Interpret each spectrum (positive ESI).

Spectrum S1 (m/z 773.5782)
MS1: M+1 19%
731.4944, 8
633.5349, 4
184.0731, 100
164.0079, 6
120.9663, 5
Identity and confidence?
No annotation. Eluted at 906 s. CE 30.

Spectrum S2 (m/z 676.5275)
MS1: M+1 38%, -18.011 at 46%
614.9681, 10
378.2765, 26 [C19H41NO4P+]
299.2580, 100 [C18H35O3+]
267.1136, 11 [C14H20O3P+]
207.0587, 11
184.0733, 19 [C5H15NO4P+]
127.9521, 10
117.0325, 9 [C8H5O+]
111.9722, 10
Best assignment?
Ion formula C37H75NO7P+; adduct and structure open. Eluted at 876 s. CE 30.

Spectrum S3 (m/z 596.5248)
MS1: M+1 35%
561.4867, 66 [C36H65O4+ (loss of H2O + NH3)]
339.2909, 64
339.2387, 20
325.2749, 100 [C23H35N+•]
311.2591, 70
297.2410, 38 [C18H33O3+]
230.2755, 23
111.1165, 23 [C8H15+]
What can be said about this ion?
Ion formula C36H70NO5+; adduct and structure open. Eluted at 906 s. CE 30.

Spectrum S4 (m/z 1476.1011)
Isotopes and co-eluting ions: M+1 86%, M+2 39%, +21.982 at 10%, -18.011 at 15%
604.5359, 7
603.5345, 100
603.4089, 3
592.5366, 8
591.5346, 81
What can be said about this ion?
No annotation. Eluted at 874 s. CE 30.

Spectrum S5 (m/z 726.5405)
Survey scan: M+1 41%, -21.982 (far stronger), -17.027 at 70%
726.5403, 78 [precursor]
684.5043, 19
683.4979, 100 [C37H73NaO7P+ (loss of C2H5N)]
620.8737, 16
585.5227, 29
563.5428, 68
473.0271, 16
164.0087, 60 [C2H8NNaO4P+]
120.9666, 29
101.0815, 16
85.1013, 30 [C6H13+]
Best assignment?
Ion C39H78NNaO7P+, likely [M+Na]+ of C39H78NO7P; structure open. Eluted at 927 s. CE 30.

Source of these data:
Organism or sample type: Caenorhabditis elegans
Instrument: Thermo Orbitrap ID-X Tribrid
Material: whole worms (day 1 adults)
Time: day 1 adult
Method: positive mode lipidomics, C18
Medium: NGM plates with OP50, 51 mM NaCl
Genotype: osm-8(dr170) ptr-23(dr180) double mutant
Sample: sample source: C.Elegans tissue
Study: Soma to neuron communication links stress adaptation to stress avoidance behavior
